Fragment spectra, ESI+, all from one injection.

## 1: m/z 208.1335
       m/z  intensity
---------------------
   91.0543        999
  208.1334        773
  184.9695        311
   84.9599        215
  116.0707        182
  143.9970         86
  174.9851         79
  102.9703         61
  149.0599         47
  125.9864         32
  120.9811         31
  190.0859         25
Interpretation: Composition C12H18NO2+; not identified further. (p = 0.99). Observed at 43 s.
Annotated peaks: m/z 208.1334 C12H18NO2+ precursor; m/z 149.0599 C9H9O2+ (loss of C3H9N); m/z 116.0707 C5H10NO2+ (loss of C7H8); m/z 91.0543 C7H7+

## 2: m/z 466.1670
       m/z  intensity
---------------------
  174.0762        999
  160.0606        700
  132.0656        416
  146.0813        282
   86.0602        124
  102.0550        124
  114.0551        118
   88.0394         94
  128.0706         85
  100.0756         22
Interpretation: Composition C17H28N3O12+; not identified further. (p = 0.97). Observed at 56 s.
Annotated peaks: m/z 174.0762 C7H12NO4+; m/z 160.0606 C6H10NO4+; m/z 146.0813 C6H12NO3+; m/z 132.0656 C5H10NO3+; m/z 128.0706 C6H10NO2+; m/z 114.0551 C5H8NO2+; m/z 102.0550 C4H8NO2+; m/z 88.0394 C3H6NO2+; m/z 86.0602 C4H8NO+

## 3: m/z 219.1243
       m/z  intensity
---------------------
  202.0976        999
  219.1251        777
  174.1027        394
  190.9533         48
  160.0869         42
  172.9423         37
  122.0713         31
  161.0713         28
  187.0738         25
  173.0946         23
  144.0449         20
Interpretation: Ion C11H15N4O+, likely [M+H]+ of C11H14N4O; structure open. (p = 0.81). Observed at 57 s.
Annotated peaks: m/z 219.1251 C11H15N4O+ precursor; m/z 202.0976 C11H12N3O+ (loss of NH3); m/z 174.1027 C10H12N3+ (loss of CH3NO); m/z 160.0869 C9H10N3+ (loss of C2H5NO)

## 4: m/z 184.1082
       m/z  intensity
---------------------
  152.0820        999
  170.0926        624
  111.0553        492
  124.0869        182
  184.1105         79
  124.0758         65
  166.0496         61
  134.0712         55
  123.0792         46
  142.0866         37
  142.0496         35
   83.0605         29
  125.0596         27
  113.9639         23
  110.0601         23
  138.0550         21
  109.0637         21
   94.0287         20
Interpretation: Ion C8H14N3O2+, likely [M+H]+ of C8H13N3O2; structure open. (p = 0.95). Observed at 63 s.
Annotated peaks: m/z 170.0926 C7H12N3O2+ (loss of CH2); m/z 152.0820 C7H10N3O+ (loss of CH4O); m/z 134.0712 C7H8N3+ (loss of CH6O2); m/z 124.0869 C6H10N3+ (loss of C2H4O2); m/z 124.0758 C7H10NO+ (loss of CH4N2O); m/z 111.0553 C5H7N2O+ (loss of C3H7NO)

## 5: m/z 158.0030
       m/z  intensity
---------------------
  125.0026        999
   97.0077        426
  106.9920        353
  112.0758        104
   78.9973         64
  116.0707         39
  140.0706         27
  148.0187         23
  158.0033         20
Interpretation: Unknown. Observed at 100 s.

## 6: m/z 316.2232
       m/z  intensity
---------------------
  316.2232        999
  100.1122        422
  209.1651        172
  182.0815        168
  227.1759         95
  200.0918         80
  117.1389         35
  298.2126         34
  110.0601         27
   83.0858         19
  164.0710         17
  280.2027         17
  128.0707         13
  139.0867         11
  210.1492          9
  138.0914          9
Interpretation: Best ion formula, uncertain: C15H30N3O4+. (p = 0.73). Observed at 115 s.
Annotated peaks: m/z 316.2232 C15H30N3O4+ precursor; m/z 298.2126 C15H28N3O3+ (loss of H2O); m/z 280.2027 C15H26N3O2+ (loss of 2 H2O); m/z 227.1759 C12H23N2O2+ (loss of C3H7NO2); m/z 209.1651 C12H21N2O+; m/z 200.0918 C9H14NO4+; m/z 164.0710 C9H10NO2+; m/z 117.1389 C6H17N2+; m/z 110.0601 C6H8NO+; m/z 100.1122 C6H14N+; m/z 83.0858 C6H11+

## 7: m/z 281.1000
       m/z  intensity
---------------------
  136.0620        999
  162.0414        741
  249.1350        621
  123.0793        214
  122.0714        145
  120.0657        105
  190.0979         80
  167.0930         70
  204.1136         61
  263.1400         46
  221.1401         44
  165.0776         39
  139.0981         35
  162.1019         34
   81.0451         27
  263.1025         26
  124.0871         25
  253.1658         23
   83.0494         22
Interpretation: Ion C10H13N6O4+, likely [M+H]+ of C10H12N6O4; structure open. (p = 0.99). Observed at 139 s.
Structure candidates for C10H12N6O4 [M+H]+, most likely first: 3-hydroxy-2-(7H-purin-6-ylcarbamoylamino)butanoic acid, CC(O)C(NC(=O)Nc1ncnc2nc[nH]c12)C(=O)O (0.47); not listed (0.53)
Annotated peaks: m/z 167.0930 C7H11N4O+; m/z 162.0414 C6H4N5O+; m/z 136.0620 C5H6N5+; m/z 123.0793 C6H9N3+•; m/z 122.0714 C6H8N3+; m/z 120.0657 C4H10NO3+

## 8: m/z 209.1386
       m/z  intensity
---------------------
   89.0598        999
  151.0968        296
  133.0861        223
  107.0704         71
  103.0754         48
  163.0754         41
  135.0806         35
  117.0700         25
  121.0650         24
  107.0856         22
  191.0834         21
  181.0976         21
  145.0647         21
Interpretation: Ion C9H21O5+, likely [M+H]+ of C9H20O5; structure open. Likely class: Organooxygen compounds. (p = 0.97). Observed at 145 s.
Annotated peaks: m/z 151.0968 C6H15O4+ (loss of C3H6O); m/z 133.0861 C6H13O3+ (loss of C3H8O2); m/z 107.0704 C4H11O3+; m/z 103.0754 C5H11O2+; m/z 89.0598 C4H9O2+

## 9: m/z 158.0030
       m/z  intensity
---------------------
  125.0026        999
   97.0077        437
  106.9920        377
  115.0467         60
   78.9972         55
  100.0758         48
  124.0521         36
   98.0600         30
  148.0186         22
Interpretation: No annotation. Observed at 154 s.

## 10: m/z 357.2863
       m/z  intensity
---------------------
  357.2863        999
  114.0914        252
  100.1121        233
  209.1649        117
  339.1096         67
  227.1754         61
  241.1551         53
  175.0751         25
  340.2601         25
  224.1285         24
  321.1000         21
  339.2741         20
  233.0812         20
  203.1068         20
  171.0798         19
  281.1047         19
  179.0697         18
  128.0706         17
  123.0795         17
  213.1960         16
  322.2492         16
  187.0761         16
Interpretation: Ion C18H37N4O3+, likely [M+H]+ of C18H36N4O3; structure open. (p = 0.92). Observed at 155 s.
Annotated peaks: m/z 357.2863 C18H37N4O3+ precursor; m/z 340.2601 C18H34N3O3+ (loss of NH3); m/z 322.2492 C18H32N3O2+ (loss of H2O + NH3); m/z 241.1551 C12H21N2O3+; m/z 227.1754 C12H23N2O2+; m/z 213.1960 C12H25N2O+; m/z 209.1649 C12H21N2O+; m/z 187.0761 C12H11O2+; m/z 179.0697 C10H11O3+; m/z 175.0751 C11H11O2+; m/z 171.0798 C12H11O+; m/z 128.0706 C6H10NO2+; m/z 114.0914 C6H12NO+; m/z 100.1121 C6H14N+

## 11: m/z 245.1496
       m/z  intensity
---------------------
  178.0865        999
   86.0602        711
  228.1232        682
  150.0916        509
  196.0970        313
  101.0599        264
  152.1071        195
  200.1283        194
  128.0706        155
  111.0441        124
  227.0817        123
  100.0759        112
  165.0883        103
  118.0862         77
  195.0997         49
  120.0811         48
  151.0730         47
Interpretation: Composition C11H21N2O4+; not identified further. (p = 0.99). Observed at 158 s.
Annotated peaks: m/z 228.1232 C11H18NO4+ (loss of NH3); m/z 200.1283 C10H18NO3+ (loss of CH3NO); m/z 196.0970 C10H14NO3+ (loss of CH7NO); m/z 178.0865 C10H12NO2+ (loss of CH9NO2); m/z 152.1071 C9H14NO+ (loss of C2H7NO3); m/z 150.0916 C9H12NO+ (loss of C2H9NO3); m/z 128.0706 C6H10NO2+; m/z 120.0811 C8H10N+; m/z 118.0862 C5H12NO2+; m/z 111.0441 C6H7O2+; m/z 101.0599 C5H9O2+; m/z 100.0759 C5H10NO+; m/z 86.0602 C4H8NO+

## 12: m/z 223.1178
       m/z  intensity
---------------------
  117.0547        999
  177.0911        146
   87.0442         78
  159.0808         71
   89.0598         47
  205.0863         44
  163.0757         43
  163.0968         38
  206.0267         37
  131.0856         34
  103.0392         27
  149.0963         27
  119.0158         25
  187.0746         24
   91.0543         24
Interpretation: Ion C9H19O6+, likely [M+H]+ of C9H18O6; structure open. (p = 0.96). Observed at 162 s.
Annotated peaks: m/z 117.0547 C5H9O3+; m/z 89.0598 C4H9O2+; m/z 87.0442 C4H7O2+

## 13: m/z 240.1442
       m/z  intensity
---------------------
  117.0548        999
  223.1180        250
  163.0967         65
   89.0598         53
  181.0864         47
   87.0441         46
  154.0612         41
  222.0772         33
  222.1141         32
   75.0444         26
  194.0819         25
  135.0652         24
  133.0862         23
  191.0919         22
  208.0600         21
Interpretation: Composition C9H22NO6+; not identified further. Likely class: Carboxylic acids and derivatives. (p = 1.00). Observed at 168 s.
Annotated peaks: m/z 223.1180 C9H19O6+ (loss of NH3); m/z 163.0967 C7H15O4+ (loss of C2H7NO2); m/z 117.0548 C5H9O3+; m/z 89.0598 C4H9O2+; m/z 87.0441 C4H7O2+

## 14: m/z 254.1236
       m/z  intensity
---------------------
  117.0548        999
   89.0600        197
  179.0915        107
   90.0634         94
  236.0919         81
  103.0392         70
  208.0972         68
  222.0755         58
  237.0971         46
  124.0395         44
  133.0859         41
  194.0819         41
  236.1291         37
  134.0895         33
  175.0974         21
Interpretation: Ion C9H20NO7+, likely [M+NH4]+ of C9H16O7; structure open. (p = 0.94). Observed at 175 s.
Annotated peaks: m/z 237.0971 C9H17O7+ (loss of NH3); m/z 179.0915 C7H15O5+ (loss of C2H5NO2); m/z 133.0859 C6H13O3+; m/z 117.0548 C5H9O3+; m/z 103.0392 C4H7O3+; m/z 89.0600 C4H9O2+

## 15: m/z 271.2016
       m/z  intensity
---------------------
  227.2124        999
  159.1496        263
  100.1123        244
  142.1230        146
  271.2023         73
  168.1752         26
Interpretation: Ion C14H27N2O3+, likely [M+H]+ of C14H26N2O3; structure open. (p = 0.87). Observed at 175 s.
Annotated peaks: m/z 271.2023 C14H27N2O3+ precursor; m/z 227.2124 C13H27N2O+ (loss of CO2); m/z 159.1496 C8H19N2O+; m/z 142.1230 C8H16NO+; m/z 100.1123 C6H14N+

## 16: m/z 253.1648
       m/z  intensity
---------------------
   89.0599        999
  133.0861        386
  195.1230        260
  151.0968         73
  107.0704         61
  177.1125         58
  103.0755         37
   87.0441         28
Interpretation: Composition C11H25O6+; not identified further. Likely class: Organooxygen compounds. (p = 1.00). Observed at 175 s.
Annotated peaks: m/z 195.1230 C8H19O5+ (loss of C3H6O); m/z 177.1125 C8H17O4+ (loss of C3H8O2); m/z 151.0968 C6H15O4+; m/z 133.0861 C6H13O3+; m/z 107.0704 C4H11O3+; m/z 89.0599 C4H9O2+

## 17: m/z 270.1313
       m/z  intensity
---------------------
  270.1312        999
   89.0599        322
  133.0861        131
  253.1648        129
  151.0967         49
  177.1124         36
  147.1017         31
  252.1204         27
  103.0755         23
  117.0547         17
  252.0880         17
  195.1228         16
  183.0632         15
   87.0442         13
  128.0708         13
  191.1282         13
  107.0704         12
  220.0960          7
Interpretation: Ion C11H21NNaO5+, likely [M+Na]+ of C11H21NO5; structure open. This ion alone may not settle the call. (p = 0.93). Observed at 180 s.
Annotated peaks: m/z 270.1312 C11H21NNaO5+ precursor; m/z 252.1204 C11H19NNaO4+ (loss of H2O); m/z 195.1228 C8H19O5+ (loss of C3H2NNa); m/z 183.0632 C7H12NaO4+ (loss of C4H9NO); m/z 177.1124 C8H17O4+ (loss of C3H4NNaO); m/z 151.0967 C6H15O4+; m/z 147.1017 C7H15O3+; m/z 133.0861 C6H13O3+; m/z 128.0708 C6H10NO2+; m/z 117.0547 C5H9O3+; m/z 103.0755 C5H11O2+; m/z 89.0599 C4H9O2+; m/z 87.0442 C4H7O2+

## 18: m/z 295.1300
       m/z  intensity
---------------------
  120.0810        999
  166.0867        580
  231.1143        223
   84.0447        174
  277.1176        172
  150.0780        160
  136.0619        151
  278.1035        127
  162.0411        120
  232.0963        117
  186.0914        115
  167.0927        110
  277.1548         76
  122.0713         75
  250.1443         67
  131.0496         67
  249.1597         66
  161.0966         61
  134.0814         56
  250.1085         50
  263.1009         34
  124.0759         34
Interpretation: Formula C14H18N2O5, ion [M+H]+. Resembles Glutamylphenylalanine (NC(CCC(=O)NC(Cc1ccccc1)C(=O)O)C(=O)O) but not peak for peak; possibly an isomer. Observed at 180 s.
Annotated peaks: m/z 278.1035 C14H16NO5+ (loss of NH3); m/z 232.0963 C13H14NO3+ (loss of CH5NO2); m/z 186.0914 C12H12NO+; m/z 166.0867 C9H12NO2+; m/z 131.0496 C9H7O+; m/z 120.0810 C8H10N+; m/z 84.0447 C4H6NO+

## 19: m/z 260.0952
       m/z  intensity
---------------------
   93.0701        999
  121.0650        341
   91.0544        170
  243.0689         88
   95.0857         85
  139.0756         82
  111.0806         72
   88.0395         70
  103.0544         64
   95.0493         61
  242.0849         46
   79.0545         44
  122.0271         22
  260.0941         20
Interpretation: Composition C11H18NO4S+; not identified further. (p = 1.00). Observed at 193 s.
Annotated peaks: m/z 260.0941 C11H18NO4S+ precursor; m/z 243.0689 C11H15O4S+ (loss of NH3); m/z 242.0849 C11H16NO3S+ (loss of H2O); m/z 139.0756 C8H11O2+; m/z 121.0650 C8H9O+; m/z 111.0806 C7H11O+; m/z 103.0544 C8H7+; m/z 95.0857 C7H11+; m/z 95.0493 C6H7O+; m/z 93.0701 C7H9+; m/z 91.0544 C7H7+; m/z 88.0395 C3H6NO2+; m/z 79.0545 C6H7+

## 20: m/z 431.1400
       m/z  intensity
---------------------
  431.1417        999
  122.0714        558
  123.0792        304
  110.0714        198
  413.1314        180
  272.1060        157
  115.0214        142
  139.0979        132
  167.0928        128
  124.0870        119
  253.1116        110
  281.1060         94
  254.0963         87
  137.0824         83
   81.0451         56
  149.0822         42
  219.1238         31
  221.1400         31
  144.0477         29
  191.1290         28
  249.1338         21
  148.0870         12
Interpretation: Ion C18H20FN8O2S+; neutral C18H19FN8O2S, RDBE 13; structure open. Observed at 200 s.
Annotated peaks: m/z 431.1417 C18H20FN8O2S+ precursor; m/z 413.1314 C18H18FN8OS+ (loss of H2O); m/z 272.1060 C12H11FN7+; m/z 254.0963 C11H16N3O2S+; m/z 253.1116 C11H17N4OS+; m/z 219.1238 C11H15N4O+; m/z 191.1290 C10H15N4+; m/z 167.0928 C7H11N4O+; m/z 149.0822 C7H9N4+; m/z 144.0477 C6H10NOS+; m/z 139.0979 C6H11N4+; m/z 137.0824 C6H9N4+; m/z 124.0870 C6H10N3+; m/z 122.0714 C6H8N3+; m/z 115.0214 C5H7OS+; m/z 110.0714 C5H8N3+

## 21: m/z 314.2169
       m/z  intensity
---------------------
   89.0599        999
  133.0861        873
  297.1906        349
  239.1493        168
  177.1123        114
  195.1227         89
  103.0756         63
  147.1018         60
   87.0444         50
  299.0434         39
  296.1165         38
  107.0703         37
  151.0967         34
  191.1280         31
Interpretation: Ion C13H32NO7+, likely [M+NH4]+ of C13H28O7; structure open. (p = 1.00). Observed at 202 s.
Structure candidates for C13H28O7 [M+NH4]+, most likely first: hexaethylene glycol monomethyl ether, COCCOCCOCCOCCOCCOCCO (0.30); OCCCOCCOCCOCCOCCOCCO (0.25); CC(O)COCCOCCOCCOCCOCCO (0.07); not listed (0.38)
Annotated peaks: m/z 297.1906 C13H29O7+ (loss of NH3); m/z 239.1493 C10H23O6+ (loss of C3H9NO); m/z 195.1227 C8H19O5+; m/z 147.1018 C7H15O3+; m/z 133.0861 C6H13O3+; m/z 103.0756 C5H11O2+; m/z 89.0599 C4H9O2+; m/z 87.0444 C4H7O2+

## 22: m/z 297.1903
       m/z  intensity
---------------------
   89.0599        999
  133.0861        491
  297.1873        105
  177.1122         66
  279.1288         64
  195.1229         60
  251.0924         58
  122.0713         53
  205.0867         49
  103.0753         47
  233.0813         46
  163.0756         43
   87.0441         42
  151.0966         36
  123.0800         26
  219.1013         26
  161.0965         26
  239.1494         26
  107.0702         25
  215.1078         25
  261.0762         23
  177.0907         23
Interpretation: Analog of Tetraethyleneglycol monobutyl ether (CCCCOCCOCCOCCOCCO); mass difference +46.0055, +CH2O2. Likely C13H28O7, observed as [M+H]+. Treat the relationship as a lead only. Co-elutes with scan 21, which gives this ion as a fragment: possibly formed in the source. Observed at 202 s.
Annotated peaks: m/z 195.1229 C8H19O5+; m/z 177.1122 C8H17O4+; m/z 151.0966 C6H15O4+; m/z 133.0861 C6H13O3+; m/z 107.0702 C4H11O3+; m/z 103.0753 C5H11O2+; m/z 89.0599 C4H9O2+; m/z 87.0441 C4H7O2+

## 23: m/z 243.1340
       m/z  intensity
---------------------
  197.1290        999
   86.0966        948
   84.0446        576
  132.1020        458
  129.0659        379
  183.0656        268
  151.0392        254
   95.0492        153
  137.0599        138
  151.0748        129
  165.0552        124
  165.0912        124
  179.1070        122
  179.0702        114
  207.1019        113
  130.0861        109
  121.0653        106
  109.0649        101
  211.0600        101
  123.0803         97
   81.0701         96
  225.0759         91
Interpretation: Ion C11H19N2O4+, likely [M+H]+ of C11H18N2O4; structure open. (p = 0.72). Observed at 207 s.
Annotated peaks: m/z 197.1290 C10H17N2O2+ (loss of CH2O2); m/z 183.0656 C9H11O4+ (loss of C2H8N2); m/z 179.0702 C10H11O3+ (loss of CH8N2O); m/z 165.0912 C10H13O2+ (loss of CH6N2O2); m/z 165.0552 C9H9O3+ (loss of C2H10N2O); m/z 151.0748 C9H11O2+ (loss of C2H8N2O2); m/z 151.0392 C8H7O3+ (loss of C3H12N2O); m/z 137.0599 C8H9O2+; m/z 132.1020 C6H14NO2+; m/z 130.0861 C6H12NO2+; m/z 129.0659 C5H9N2O2+; m/z 123.0803 C8H11O+; m/z 121.0653 C8H9O+; m/z 109.0649 C7H9O+; m/z 95.0492 C6H7O+; m/z 86.0966 C5H12N+; m/z 84.0446 C4H6NO+; m/z 81.0701 C6H9+

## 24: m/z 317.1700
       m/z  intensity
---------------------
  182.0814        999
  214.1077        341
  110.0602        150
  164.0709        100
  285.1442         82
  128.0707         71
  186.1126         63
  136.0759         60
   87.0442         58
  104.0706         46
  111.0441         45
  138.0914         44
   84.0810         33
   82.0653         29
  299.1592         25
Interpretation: Ion C14H25N2O6+, likely [M+H]+ of C14H24N2O6; structure open. (p = 0.95). Observed at 212 s.
Structure candidates for C14H24N2O6 [M+H]+, most likely first: 4-{5-[(3-carboxypropyl)carbamoyl]pentanamido}butanoic acid, O=C(O)CCCNC(=O)CCCCC(=O)NCCCC(=O)O (0.19); COC(=O)CCNC(=O)CCCCC(=O)NCCC(=O)OC (in silico) (0.15); not listed (0.66)
Annotated peaks: m/z 285.1442 C13H21N2O5+ (loss of CH4O); m/z 214.1077 C10H16NO4+; m/z 186.1126 C9H16NO3+; m/z 182.0814 C9H12NO3+; m/z 164.0709 C9H10NO2+; m/z 138.0914 C8H12NO+; m/z 136.0759 C8H10NO+; m/z 128.0707 C6H10NO2+; m/z 111.0441 C6H7O2+; m/z 110.0602 C6H8NO+; m/z 104.0706 C4H10NO2+; m/z 87.0442 C4H7O2+

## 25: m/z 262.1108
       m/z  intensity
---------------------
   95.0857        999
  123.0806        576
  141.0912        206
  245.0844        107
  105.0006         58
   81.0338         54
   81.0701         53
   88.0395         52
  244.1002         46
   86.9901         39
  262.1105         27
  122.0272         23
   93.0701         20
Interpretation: Composition C11H20NO4S+; not identified further. (p = 0.98). Observed at 222 s.
Annotated peaks: m/z 262.1105 C11H20NO4S+ precursor; m/z 245.0844 C11H17O4S+ (loss of NH3); m/z 244.1002 C11H18NO3S+ (loss of H2O); m/z 141.0912 C8H13O2+; m/z 123.0806 C8H11O+; m/z 105.0006 C3H5O2S+; m/z 95.0857 C7H11+; m/z 88.0395 C3H6NO2+; m/z 81.0701 C6H9+; m/z 81.0338 C5H5O+

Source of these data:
Organism or sample type: Pseudo-nitzschia delicatissima
MS platform: Q-Exactive
Sample metadata: extract: filtered (DOM); material: culture dissolved organic matter
Study: Pseudonitzschia Metabolomes
